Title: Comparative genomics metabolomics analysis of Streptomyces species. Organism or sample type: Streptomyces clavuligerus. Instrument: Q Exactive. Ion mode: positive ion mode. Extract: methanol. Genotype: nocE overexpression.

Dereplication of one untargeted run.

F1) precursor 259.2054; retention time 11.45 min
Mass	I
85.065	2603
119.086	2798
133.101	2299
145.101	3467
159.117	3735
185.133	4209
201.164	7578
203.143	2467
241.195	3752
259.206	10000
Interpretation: Ion formula C18H27O+; adduct and structure open. Confidence 1.00.
Annotated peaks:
  85.065 C5H9O+ loss of C13H18
  119.086 C9H11+ loss of C9H16O
  133.101 C10H13+ loss of C8H14O
  145.101 C11H13+ loss of C7H14O
  159.117 C12H15+ loss of C6H12O
  185.133 C14H17+ loss of C4H10O
  201.164 C15H21+ loss of C3H6O
  203.143 C14H19O+ loss of C4H8
  241.195 C18H25+ loss of H2O
  259.206 precursor

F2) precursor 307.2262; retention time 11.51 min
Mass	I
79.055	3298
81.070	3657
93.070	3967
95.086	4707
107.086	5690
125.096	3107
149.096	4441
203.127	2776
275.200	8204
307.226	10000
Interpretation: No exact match. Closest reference: FA 18:2;O3 ([M+H-2H2O]+ 293.2111), shifted by +14.0157 (+CH2). Ion formula C19H31O3+. The link is tentative.
Annotated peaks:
  79.055 C6H7+
  81.070 C6H9+
  93.070 C7H9+
  95.086 C7H11+
  107.086 C8H11+
  125.096 C8H13O+ loss of C11H18O2
  149.096 C10H13O+ loss of C9H18O2
  275.200 C18H27O2+ loss of CH4O
  307.226 precursor

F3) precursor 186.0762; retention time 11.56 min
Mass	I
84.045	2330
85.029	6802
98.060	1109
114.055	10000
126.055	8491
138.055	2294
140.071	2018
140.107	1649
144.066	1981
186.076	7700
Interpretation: Ion formula C8H12NO4+; adduct and structure open. Confidence 1.00.
Annotated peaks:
  84.045 C4H6NO+ loss of C4H6O3
  85.029 C4H5O2+ loss of C4H7NO2
  98.060 C5H8NO+ loss of C3H4O3
  114.055 C5H8NO2+ loss of C3H4O2
  126.055 C6H8NO2+ loss of C2H4O2
  138.055 C7H8NO2+ loss of CH4O2
  140.071 C7H10NO2+ loss of CH2O2
  144.066 C6H10NO3+ loss of C2H2O
  186.076 precursor

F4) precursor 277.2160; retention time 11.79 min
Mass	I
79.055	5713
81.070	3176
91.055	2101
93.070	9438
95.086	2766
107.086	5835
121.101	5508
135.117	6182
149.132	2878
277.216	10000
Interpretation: Ion formula C18H29O2+; adduct and structure open. Confidence 1.00.
Annotated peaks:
  79.055 C6H7+ loss of C12H22O2
  81.070 C6H9+ loss of C12H20O2
  91.055 C7H7+ loss of C11H22O2
  93.070 C7H9+ loss of C11H20O2
  95.086 C7H11+ loss of C11H18O2
  107.086 C8H11+ loss of C10H18O2
  121.101 C9H13+ loss of C9H16O2
  135.117 C10H15+ loss of C8H14O2
  149.132 C11H17+ loss of C7H12O2
  277.216 precursor

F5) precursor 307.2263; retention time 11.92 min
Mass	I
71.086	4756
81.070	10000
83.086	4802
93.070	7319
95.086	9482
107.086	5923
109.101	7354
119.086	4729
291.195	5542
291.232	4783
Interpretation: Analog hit: FA 18:4 | [M+H]+ | delta +30.0106 | +CH2O. Formula C19H30O3, [M+H]+. The link is tentative.
Annotated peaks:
  71.086 C5H11+
  81.070 C6H9+
  83.086 C6H11+
  93.070 C7H9+
  95.086 C7H11+
  107.086 C8H11+
  109.101 C8H13+ loss of C11H18O3
  119.086 C9H11+ loss of C10H20O3

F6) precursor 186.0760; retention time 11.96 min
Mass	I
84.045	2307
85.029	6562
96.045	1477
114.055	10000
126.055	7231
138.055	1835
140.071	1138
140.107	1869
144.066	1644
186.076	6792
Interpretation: Ion formula C8H12NO4+; adduct and structure open. Confidence 1.00.
Annotated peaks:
  84.045 C4H6NO+ loss of C4H6O3
  85.029 C4H5O2+ loss of C4H7NO2
  96.045 C5H6NO+ loss of C3H6O3
  114.055 C5H8NO2+ loss of C3H4O2
  126.055 C6H8NO2+ loss of C2H4O2
  138.055 C7H8NO2+ loss of CH4O2
  140.071 C7H10NO2+ loss of CH2O2
  144.066 C6H10NO3+ loss of C2H2O
  186.076 precursor

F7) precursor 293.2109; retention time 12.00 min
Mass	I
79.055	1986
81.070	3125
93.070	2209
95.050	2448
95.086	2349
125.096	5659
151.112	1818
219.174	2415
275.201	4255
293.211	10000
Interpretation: Ion formula C18H29O3+; adduct and structure open. Class: Fatty Acyls. Confidence 1.00.
Annotated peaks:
  79.055 C6H7+
  81.070 C6H9+
  93.070 C7H9+
  95.050 C6H7O+ loss of C12H22O2
  95.086 C7H11+ loss of C11H18O3
  125.096 C8H13O+ loss of C10H16O2
  151.112 C10H15O+ loss of C8H14O2
  219.174 C15H23O+ loss of C3H6O2
  275.201 C18H27O2+ loss of H2O
  293.211 precursor

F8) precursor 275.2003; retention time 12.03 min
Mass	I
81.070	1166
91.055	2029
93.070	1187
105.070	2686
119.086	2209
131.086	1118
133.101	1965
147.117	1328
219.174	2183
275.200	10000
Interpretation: Ion formula C18H27O2+; adduct and structure open. Confidence 1.00.
Annotated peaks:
  81.070 C6H9+ loss of C12H18O2
  91.055 C7H7+ loss of C11H20O2
  93.070 C7H9+ loss of C11H18O2
  105.070 C8H9+ loss of C10H18O2
  119.086 C9H11+ loss of C9H16O2
  131.086 C10H11+ loss of C8H16O2
  133.101 C10H13+ loss of C8H14O2
  147.117 C11H15+ loss of C7H12O2
  219.174 C15H23O+ loss of C3H4O
  275.200 precursor

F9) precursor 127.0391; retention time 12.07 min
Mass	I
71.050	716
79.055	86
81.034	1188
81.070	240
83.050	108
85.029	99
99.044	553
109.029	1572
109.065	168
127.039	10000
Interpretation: Ion formula C6H7O3+; adduct and structure open. Confidence 1.00.
Annotated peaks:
  71.050 C4H7O+ loss of C2O2
  81.034 C5H5O+ loss of CH2O2
  83.050 C5H7O+ loss of CO2
  85.029 C4H5O2+ loss of C2H2O
  99.044 C5H7O2+ loss of CO
  109.029 C6H5O2+ loss of H2O
  127.039 precursor

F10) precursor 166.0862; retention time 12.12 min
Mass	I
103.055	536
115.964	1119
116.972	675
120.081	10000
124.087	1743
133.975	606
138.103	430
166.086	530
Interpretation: Ion formula C9H12NO2+; adduct and structure open. Confidence 1.00.
Annotated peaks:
  103.055 C8H7+ loss of CH5NO2
  120.081 C8H10N+ loss of CH2O2
  166.086 precursor
Ranked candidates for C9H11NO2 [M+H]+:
  Phenylalanine, NC(Cc1ccccc1)C(=O)O 17%
  3-(hydroxymethyl)-6,7-dihydro-5H-indolizin-8-one, O=C1CCCn2c(CO)ccc21 3%
  other 80%

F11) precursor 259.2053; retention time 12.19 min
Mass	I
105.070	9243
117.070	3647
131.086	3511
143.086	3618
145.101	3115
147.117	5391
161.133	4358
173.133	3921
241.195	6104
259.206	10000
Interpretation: Ion formula C18H27O+; adduct and structure open. Class: Fatty Acyls. Confidence 1.00.
Annotated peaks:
  105.070 C8H9+ loss of C10H18O
  117.070 C9H9+ loss of C9H18O
  131.086 C10H11+ loss of C8H16O
  143.086 C11H11+ loss of C7H16O
  145.101 C11H13+ loss of C7H14O
  147.117 C11H15+ loss of C7H12O
  161.133 C12H17+ loss of C6H10O
  173.133 C13H17+ loss of C5H10O
  241.195 C18H25+ loss of H2O
  259.206 precursor

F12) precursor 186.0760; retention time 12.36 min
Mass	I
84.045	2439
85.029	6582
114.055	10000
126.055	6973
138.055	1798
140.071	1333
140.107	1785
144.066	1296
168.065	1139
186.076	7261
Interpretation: Ion formula C8H12NO4+; adduct and structure open. Confidence 1.00.
Annotated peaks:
  84.045 C4H6NO+ loss of C4H6O3
  85.029 C4H5O2+ loss of C4H7NO2
  114.055 C5H8NO2+ loss of C3H4O2
  126.055 C6H8NO2+ loss of C2H4O2
  138.055 C7H8NO2+ loss of CH4O2
  140.071 C7H10NO2+ loss of CH2O2
  144.066 C6H10NO3+ loss of C2H2O
  168.065 C8H10NO3+ loss of H2O
  186.076 precursor

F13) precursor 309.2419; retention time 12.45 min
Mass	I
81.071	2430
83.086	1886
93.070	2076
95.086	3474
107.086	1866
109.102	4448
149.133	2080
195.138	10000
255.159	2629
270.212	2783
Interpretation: Ion formula C19H33O3+; adduct and structure open. Confidence 0.93.
Annotated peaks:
  81.071 C6H9+
  83.086 C6H11+
  93.070 C7H9+
  95.086 C7H11+
  107.086 C8H11+
  109.102 C8H13+
  149.133 C11H17+ loss of C8H16O3
  195.138 C12H19O2+ loss of C7H14O

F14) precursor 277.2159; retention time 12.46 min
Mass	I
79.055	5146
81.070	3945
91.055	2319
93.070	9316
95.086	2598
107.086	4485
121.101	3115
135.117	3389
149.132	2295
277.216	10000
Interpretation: Ion formula C18H29O2+; adduct and structure open. Confidence 1.00.
Annotated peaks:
  79.055 C6H7+ loss of C12H22O2
  81.070 C6H9+ loss of C12H20O2
  91.055 C7H7+ loss of C11H22O2
  93.070 C7H9+ loss of C11H20O2
  95.086 C7H11+ loss of C11H18O2
  107.086 C8H11+ loss of C10H18O2
  121.101 C9H13+ loss of C9H16O2
  135.117 C10H15+ loss of C8H14O2
  149.132 C11H17+ loss of C7H12O2
  277.216 precursor

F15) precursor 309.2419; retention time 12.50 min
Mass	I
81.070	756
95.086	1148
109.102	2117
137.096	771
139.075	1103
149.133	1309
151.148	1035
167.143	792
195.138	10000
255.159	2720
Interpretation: Ion formula C19H33O3+; adduct and structure open. Confidence 0.93.
Annotated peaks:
  81.070 C6H9+
  95.086 C7H11+
  109.102 C8H13+
  137.096 C9H13O+ loss of C10H20O2
  139.075 C8H11O2+ loss of C11H22O
  149.133 C11H17+ loss of C8H16O3
  151.148 C11H19+ loss of C8H14O3
  167.143 C11H19O+ loss of C8H14O2
  195.138 C12H19O2+ loss of C7H14O

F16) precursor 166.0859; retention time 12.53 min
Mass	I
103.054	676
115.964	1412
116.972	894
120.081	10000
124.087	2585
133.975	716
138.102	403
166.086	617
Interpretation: Ion formula C9H12NO2+; adduct and structure open. Confidence 1.00.
Annotated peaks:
  103.054 C8H7+ loss of CH5NO2
  120.081 C8H10N+ loss of CH2O2
  166.086 precursor
Ranked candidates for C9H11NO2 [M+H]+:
  Phenylalanine, NC(Cc1ccccc1)C(=O)O 17%
  3-(hydroxymethyl)-6,7-dihydro-5H-indolizin-8-one, O=C1CCCn2c(CO)ccc21 3%
  other 80%

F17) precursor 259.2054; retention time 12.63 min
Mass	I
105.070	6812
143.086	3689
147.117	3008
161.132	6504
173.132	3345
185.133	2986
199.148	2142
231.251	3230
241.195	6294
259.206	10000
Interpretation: Ion formula C18H27O+; adduct and structure open. Class: Fatty Acyls. Confidence 1.00.
Annotated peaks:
  105.070 C8H9+ loss of C10H18O
  143.086 C11H11+ loss of C7H16O
  147.117 C11H15+ loss of C7H12O
  161.132 C12H17+ loss of C6H10O
  173.132 C13H17+ loss of C5H10O
  185.133 C14H17+ loss of C4H10O
  199.148 C15H19+ loss of C3H8O
  241.195 C18H25+ loss of H2O
  259.206 precursor

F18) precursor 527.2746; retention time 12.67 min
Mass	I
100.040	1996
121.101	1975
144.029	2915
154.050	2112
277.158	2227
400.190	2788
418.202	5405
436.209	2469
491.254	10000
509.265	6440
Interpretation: C29H39N2O7+; most likely C29H38N2O7 as [M+H]+. No structure assigned. Confidence 0.91.
Annotated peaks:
  100.040 C4H6NO2+
  121.101 C9H13+
  144.029 C5H6NO4+
  154.050 C7H8NO3+
  277.158 C20H21O+
  400.190 C23H28O6+•
  418.202 C26H28NO4+ loss of C3H11NO3
  491.254 C29H35N2O5+ loss of 2 H2O
  509.265 C29H37N2O6+ loss of H2O
Ranked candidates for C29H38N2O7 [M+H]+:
  10-epi-hydroxymaltophilin, CCC1CC2CC3C4CC=CC(=O)NCCC(O)C5NC(=O)C(=C(O)C=CC4CC(=O)C3C2(O)C1C)C5=O 18%
  other 82%

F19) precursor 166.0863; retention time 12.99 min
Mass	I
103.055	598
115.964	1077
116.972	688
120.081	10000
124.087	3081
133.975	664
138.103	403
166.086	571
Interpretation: Ion formula C9H12NO2+; adduct and structure open. Confidence 1.00.
Annotated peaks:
  103.055 C8H7+ loss of CH5NO2
  120.081 C8H10N+ loss of CH2O2
  166.086 precursor
Ranked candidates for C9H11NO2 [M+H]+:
  Phenylalanine, NC(Cc1ccccc1)C(=O)O 17%
  3-(hydroxymethyl)-6,7-dihydro-5H-indolizin-8-one, O=C1CCCn2c(CO)ccc21 3%
  other 80%

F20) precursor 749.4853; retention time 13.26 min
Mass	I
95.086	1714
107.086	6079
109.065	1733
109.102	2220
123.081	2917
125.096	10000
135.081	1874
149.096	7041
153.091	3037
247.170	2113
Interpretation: Ion formula C42H69O11+; adduct and structure open. Confidence 0.96.
Annotated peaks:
  95.086 C7H11+
  107.086 C8H11+
  109.065 C7H9O+
  109.102 C8H13+
  123.081 C8H11O+
  125.096 C8H13O+
  135.081 C9H11O+
  149.096 C10H13O+
  153.091 C9H13O2+
  247.170 C16H23O2+

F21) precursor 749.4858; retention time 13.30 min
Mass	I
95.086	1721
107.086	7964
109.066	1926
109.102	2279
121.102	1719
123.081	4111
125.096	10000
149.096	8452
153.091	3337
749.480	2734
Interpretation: Ion formula C42H69O11+; adduct and structure open. Confidence 0.96.
Annotated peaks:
  95.086 C7H11+
  107.086 C8H11+
  109.066 C7H9O+
  109.102 C8H13+
  121.102 C9H13+
  123.081 C8H11O+
  125.096 C8H13O+
  149.096 C10H13O+
  153.091 C9H13O2+
  749.480 precursor

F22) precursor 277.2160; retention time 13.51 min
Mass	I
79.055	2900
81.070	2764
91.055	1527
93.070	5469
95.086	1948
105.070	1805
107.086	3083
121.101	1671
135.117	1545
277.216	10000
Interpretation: Ion formula C18H29O2+; adduct and structure open. Confidence 1.00.
Annotated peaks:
  79.055 C6H7+ loss of C12H22O2
  81.070 C6H9+ loss of C12H20O2
  91.055 C7H7+ loss of C11H22O2
  93.070 C7H9+ loss of C11H20O2
  95.086 C7H11+ loss of C11H18O2
  105.070 C8H9+ loss of C10H20O2
  107.086 C8H11+ loss of C10H18O2
  121.101 C9H13+ loss of C9H16O2
  135.117 C10H15+ loss of C8H14O2
  277.216 precursor

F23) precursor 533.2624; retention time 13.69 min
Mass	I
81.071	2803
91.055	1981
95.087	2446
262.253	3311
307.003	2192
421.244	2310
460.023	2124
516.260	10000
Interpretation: C29H38N2NaO6+; most likely C29H38N2O6 as [M+Na]+. No structure assigned. This ion alone may not settle the call. Confidence 0.91.
Annotated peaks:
  81.071 C6H9+
  91.055 C7H7+
  95.087 C7H11+
  262.253 C18H32N+
  516.260 C29H37N2NaO5+•

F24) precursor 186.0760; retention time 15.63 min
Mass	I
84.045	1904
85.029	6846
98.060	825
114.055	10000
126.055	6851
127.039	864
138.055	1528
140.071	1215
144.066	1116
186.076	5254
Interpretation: Ion formula C8H12NO4+; adduct and structure open. Confidence 1.00.
Annotated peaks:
  84.045 C4H6NO+ loss of C4H6O3
  85.029 C4H5O2+ loss of C4H7NO2
  98.060 C5H8NO+ loss of C3H4O3
  114.055 C5H8NO2+ loss of C3H4O2
  126.055 C6H8NO2+ loss of C2H4O2
  127.039 C6H7O3+ loss of C2H5NO
  138.055 C7H8NO2+ loss of CH4O2
  140.071 C7H10NO2+ loss of CH2O2
  144.066 C6H10NO3+ loss of C2H2O
  186.076 precursor

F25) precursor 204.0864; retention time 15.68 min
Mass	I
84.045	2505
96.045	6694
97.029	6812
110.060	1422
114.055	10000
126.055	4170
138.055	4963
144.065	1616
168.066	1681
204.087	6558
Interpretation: Ion formula C8H14NO5+; adduct and structure open. Class: Organooxygen compounds. Confidence 1.00.
Annotated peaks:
  84.045 C4H6NO+ loss of C4H8O4
  96.045 C5H6NO+ loss of C3H8O4
  97.029 C5H5O2+ loss of C3H9NO3
  110.060 C6H8NO+ loss of C2H6O4
  114.055 C5H8NO2+ loss of C3H6O3
  126.055 C6H8NO2+ loss of C2H6O3
  138.055 C7H8NO2+ loss of CH6O3
  144.065 C6H10NO3+ loss of C2H4O2
  168.066 C8H10NO3+ loss of 2 H2O
  204.087 precursor

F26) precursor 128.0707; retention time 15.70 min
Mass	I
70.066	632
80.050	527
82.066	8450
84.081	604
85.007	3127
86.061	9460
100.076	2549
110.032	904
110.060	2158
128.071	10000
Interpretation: Ion formula C6H10NO2+; adduct and structure open. Confidence 0.99.
Annotated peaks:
  70.066 C4H8N+ loss of C2H2O2
  80.050 C5H6N+ loss of CH4O2
  82.066 C5H8N+ loss of CH2O2
  84.081 C5H10N+ loss of CO2
  86.061 C4H8NO+ loss of C2H2O
  100.076 C5H10NO+ loss of CO
  110.060 C6H8NO+ loss of H2O
  128.071 precursor
